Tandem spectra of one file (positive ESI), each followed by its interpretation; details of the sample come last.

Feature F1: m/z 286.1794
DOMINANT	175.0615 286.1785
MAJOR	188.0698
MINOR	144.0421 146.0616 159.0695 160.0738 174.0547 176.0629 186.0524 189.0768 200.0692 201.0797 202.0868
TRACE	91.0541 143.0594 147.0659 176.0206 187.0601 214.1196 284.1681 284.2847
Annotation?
C18H24NO2+; most likely C18H23NO2 as [M+H]+. No structure assigned. Likely class: Quinolines and derivatives. Retention 9.4 min.
Peaks: 91.0541 C7H7+ (C11H17NO2 lost) | 160.0738 C10H10NO+ (C8H14O lost) | 174.0547 C10H8NO2+ (C8H16 lost) | 175.0615 C10H9NO2+• | 188.0698 C11H10NO2+ (C7H14 lost) | 189.0768 C11H11NO2+• | 200.0692 C12H10NO2+ (C6H14 lost) | 202.0868 C12H12NO2+ (C6H12 lost) | 286.1785 precursor
Structure candidates for C18H23NO2 [M+H]+, most likely first: 30% 1-hydroxy-2-(non-1-en-1-yl)quinolin-4-one, CCCCCCCC=Cc1cc(=O)c2ccccc2n1O | 12% CCCCCCCC=Cc1[nH]c2ccccc2c(=O)c1O (in silico) | 58% not listed

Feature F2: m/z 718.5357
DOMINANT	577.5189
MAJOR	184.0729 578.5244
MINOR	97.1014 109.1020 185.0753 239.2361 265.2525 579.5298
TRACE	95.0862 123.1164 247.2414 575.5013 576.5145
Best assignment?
Composition C39H77NO8P+; not identified further. Likely class: Glycerophospholipids. Retention 8.6 min.
Peaks: 95.0862 C7H11+ | 97.1014 C7H13+ | 123.1164 C9H15+ | 184.0729 C5H15NO4P+ | 239.2361 C16H31O+ | 247.2414 C18H31+ | 265.2525 C18H33O+ | 575.5013 C37H67O4+ (C2H10NO4P lost) | 577.5189 C37H69O4+ (C2H8NO4P lost)

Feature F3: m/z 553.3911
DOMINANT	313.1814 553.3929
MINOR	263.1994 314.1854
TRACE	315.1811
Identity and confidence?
Not annotated. Retention 10.7 min.

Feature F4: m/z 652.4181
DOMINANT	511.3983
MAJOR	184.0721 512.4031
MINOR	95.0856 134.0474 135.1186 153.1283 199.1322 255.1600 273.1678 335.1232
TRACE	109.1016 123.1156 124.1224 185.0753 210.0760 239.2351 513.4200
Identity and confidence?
Composition C32H63NO10P+; not identified further. Likely class: Glycerophospholipids. Retention 7.5 min.
Peaks: 95.0856 C7H11+ | 109.1016 C8H13+ | 123.1156 C9H15+ | 184.0721 C5H15NO4P+ | 199.1322 C11H19O3+ | 210.0760 C10H12NO4+ | 239.2351 C16H31O+ | 273.1678 C14H25O5+ | 335.1232 C14H24O7P+ | 511.3983 C30H55O6+ (C2H8NO4P lost)

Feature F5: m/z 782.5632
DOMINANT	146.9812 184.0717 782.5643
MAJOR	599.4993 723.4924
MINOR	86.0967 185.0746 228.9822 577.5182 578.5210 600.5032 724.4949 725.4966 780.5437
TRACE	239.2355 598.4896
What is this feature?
Composition C42H82NNaO8P+; not identified further. Likely class: Glycerophospholipids. Retention 12.8 min.
Peaks: 86.0967 C5H12N+ | 146.9812 C2H5NaO4P+ | 239.2355 C16H31O+ | 600.5032 C33H72NNaO4P+ (C9H10O4 lost) | 723.4924 C39H73NaO8P+ (C3H9N lost) | 782.5643 precursor

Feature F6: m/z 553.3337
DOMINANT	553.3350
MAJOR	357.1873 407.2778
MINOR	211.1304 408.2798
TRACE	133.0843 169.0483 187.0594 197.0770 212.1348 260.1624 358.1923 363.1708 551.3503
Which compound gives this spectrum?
C28H50NaO9+; most likely C28H50O9 as [M+Na]+. No structure assigned. Likely class: Fatty Acyls. Retention 7.7 min.
Peaks: 133.0843 C6H13O3+ | 169.0483 C8H9O4+ | 187.0594 C8H11O5+ | 197.0770 C8H14NaO4+ | 553.3350 precursor
Structure candidates for C28H50O9 [M+Na]+, most likely first: 12% CCCCCCC=CCC(CC(=O)OC(CCCCCCC)CC(=O)O)OC1OC(C)C(O)C(O)C1O | 11% CCCCCCCC=CC(CC(=O)O)OC(=O)CC(CCCCCCC)OC1OC(C)C(O)C(O)C1O (in silico) | 77% not listed

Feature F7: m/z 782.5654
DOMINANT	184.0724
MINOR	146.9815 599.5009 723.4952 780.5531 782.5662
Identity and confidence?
Composition C42H82NNaO8P+; not identified further. Likely class: Glycerophospholipids. Retention 9.5 min.
Peaks: 146.9815 C2H5NaO4P+ | 723.4952 C39H73NaO8P+ (C3H9N lost) | 782.5662 precursor

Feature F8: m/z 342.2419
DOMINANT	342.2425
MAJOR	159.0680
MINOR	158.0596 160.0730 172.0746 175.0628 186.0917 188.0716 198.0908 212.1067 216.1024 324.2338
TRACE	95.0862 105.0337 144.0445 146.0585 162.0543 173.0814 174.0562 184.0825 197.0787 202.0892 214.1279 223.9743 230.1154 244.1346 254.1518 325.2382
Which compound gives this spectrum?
C22H32NO2+; most likely C22H31NO2 as [M+H]+. No structure assigned. Likely class: Quinolines and derivatives. Retention 7.4 min.
Peaks: 95.0862 C7H11+ | 105.0337 C7H5O+ | 144.0445 C9H6NO+ (C13H26O lost) | 146.0585 C9H8NO+ (C13H24O lost) | 158.0596 C10H8NO+ (C12H24O lost) | 159.0680 C10H9NO+• | 162.0543 C9H8NO2+ (C13H24 lost) | 172.0746 C11H10NO+ (C11H22O lost) | 175.0628 C10H9NO2+• | 186.0917 C12H12NO+ (C10H20O lost) | 198.0908 C13H12NO+ (C9H20O lost) | 212.1067 C14H14NO+ (C8H18O lost) | 216.1024 C13H14NO2+ (C9H18 lost) | 230.1154 C14H16NO2+ (C8H16 lost) | 254.1518 C17H20NO+ (C5H12O lost) | 342.2425 precursor

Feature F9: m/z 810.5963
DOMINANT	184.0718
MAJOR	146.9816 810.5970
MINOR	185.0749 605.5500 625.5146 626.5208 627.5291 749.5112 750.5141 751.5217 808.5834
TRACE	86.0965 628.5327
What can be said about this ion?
Composition C44H86NNaO8P+; not identified further. Likely class: Glycerophospholipids. Retention 12.9 min.
Peaks: 86.0965 C5H12N+ | 146.9816 C2H5NaO4P+ | 751.5217 C41H77NaO8P+ (C3H9N lost) | 810.5970 precursor

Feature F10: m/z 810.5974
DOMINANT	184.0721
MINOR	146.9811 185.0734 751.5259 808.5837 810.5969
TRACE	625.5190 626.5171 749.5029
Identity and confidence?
C46H85NO8P+; most likely C46H84NO8P as [M+H]+. No structure assigned. Likely class: Glycerophospholipids. Retention 9.7 min.
Peaks: 184.0721 C5H15NO4P+ | 751.5259 C43H76O8P+ (C3H9N lost) | 810.5969 precursor

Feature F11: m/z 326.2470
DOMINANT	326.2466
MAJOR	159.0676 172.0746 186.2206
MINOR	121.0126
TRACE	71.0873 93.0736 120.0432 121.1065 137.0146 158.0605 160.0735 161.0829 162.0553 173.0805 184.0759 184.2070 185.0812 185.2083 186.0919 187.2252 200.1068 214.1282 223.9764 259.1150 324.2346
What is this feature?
C22H32NO+; most likely C22H31NO as [M+H]+. No structure assigned. Likely class: Quinolines and derivatives. Retention 7.5 min.
Peaks: 120.0432 C7H6NO+ | 158.0605 C10H8NO+ (C12H24 lost) | 159.0676 C10H9NO+• | 172.0746 C11H10NO+ (C11H22 lost) | 184.0759 C12H10NO+ (C10H22 lost) | 186.0919 C12H12NO+ (C10H20 lost) | 200.1068 C13H14NO+ (C9H18 lost) | 326.2466 precursor
Structure candidates for C22H31NO [M+H]+, most likely first: 30% 2-[(E)-tridec-4-enyl]-1H-quinolin-4-one, CCCCCCCCC=CCCCc1cc(=O)c2ccccc2[nH]1 | 70% not listed

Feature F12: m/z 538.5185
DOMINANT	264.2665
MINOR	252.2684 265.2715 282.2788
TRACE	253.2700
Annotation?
Head-group and chain ions give ceramide: Cer 18:1;O2/16:0, C34H67NO3, [M+H]+. Retention 12.1 min.
Peaks: 252.2684 C17H34N+ | 264.2665 C18H34N+ | 282.2788 C18H36NO+

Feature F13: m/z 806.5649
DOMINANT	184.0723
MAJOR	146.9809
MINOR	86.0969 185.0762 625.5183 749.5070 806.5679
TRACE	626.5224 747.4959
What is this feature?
C46H81NO8P+; most likely C46H80NO8P as [M+H]+. No structure assigned. Likely class: Glycerophospholipids. Retention 9.1 min.
Peaks: 86.0969 C5H12N+ | 184.0723 C5H15NO4P+ | 747.4959 C43H72O8P+ (C3H9N lost) | 749.5070 C43H74O8P+ (C3H7N lost) | 806.5679 precursor

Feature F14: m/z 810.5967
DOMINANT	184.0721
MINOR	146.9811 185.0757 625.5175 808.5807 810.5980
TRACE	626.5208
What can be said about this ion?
C46H85NO8P+; most likely C46H84NO8P as [M+H]+. No structure assigned. Likely class: Glycerophospholipids. Retention 9.3 min.
Peaks: 184.0721 C5H15NO4P+ | 626.5208 C37H73NO4P+ (C9H12O4 lost) | 810.5980 precursor

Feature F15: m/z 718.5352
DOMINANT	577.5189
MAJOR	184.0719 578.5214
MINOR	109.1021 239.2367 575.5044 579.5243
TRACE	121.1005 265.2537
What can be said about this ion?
Composition C39H77NO8P+; not identified further. Likely class: Glycerophospholipids. Retention 9.3 min.
Peaks: 121.1005 C9H13+ | 184.0719 C5H15NO4P+ | 239.2367 C16H31O+ | 575.5044 C37H67O4+ (C2H10NO4P lost) | 577.5189 C37H69O4+ (C2H8NO4P lost)

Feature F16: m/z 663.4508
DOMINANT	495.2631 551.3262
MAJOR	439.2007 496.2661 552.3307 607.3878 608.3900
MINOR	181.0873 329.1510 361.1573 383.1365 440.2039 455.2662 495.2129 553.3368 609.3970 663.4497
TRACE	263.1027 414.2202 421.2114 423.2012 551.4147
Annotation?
Level 2: Tris(2,4-di-tert-butylphenyl)phosphate | C42H63O4P | [M+H]+ | CC(C)(C)c1ccc(OP(=O)(Oc2ccc(C(C)(C)C)cc2C(C)(C)C)Oc2ccc(C(C)(C)C)cc2C(C)(C)C)c(C(C)(C)C)c1. Belongs to Organic acids and derivatives / Organic phosphoric acids and derivatives. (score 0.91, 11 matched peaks). Retention 11.9 min.
Peaks: 383.1365 C22H24O4P+ | 439.2007 C26H32O4P+ | 495.2631 C30H40O4P+ (C12H24 lost) | 551.3262 C34H48O4P+ (C8H16 lost) | 607.3878 C38H56O4P+ (C4H8 lost) | 663.4497 precursor

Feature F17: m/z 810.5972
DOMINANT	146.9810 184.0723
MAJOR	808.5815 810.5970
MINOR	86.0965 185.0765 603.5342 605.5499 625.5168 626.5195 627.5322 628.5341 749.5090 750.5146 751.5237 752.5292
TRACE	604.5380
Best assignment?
Composition C44H86NNaO8P+; not identified further. Likely class: Glycerophospholipids. Retention 9.0 min.
Peaks: 86.0965 C5H12N+ | 146.9810 C2H5NaO4P+ | 751.5237 C41H77NaO8P+ (C3H9N lost) | 810.5970 precursor

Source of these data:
Species: Pseudomonas aeruginosa
Mass spectrometer: impact
Study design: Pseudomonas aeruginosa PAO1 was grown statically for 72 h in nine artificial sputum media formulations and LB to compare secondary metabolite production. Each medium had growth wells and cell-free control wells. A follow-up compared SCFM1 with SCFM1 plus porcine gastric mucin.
Sample metadata: medium: Cordwell artificial sputum medium; time: 72 h; setting: static 24-well plate, 37 C; strain: PAO1; porcine gastric mucin % w/v: 1
Data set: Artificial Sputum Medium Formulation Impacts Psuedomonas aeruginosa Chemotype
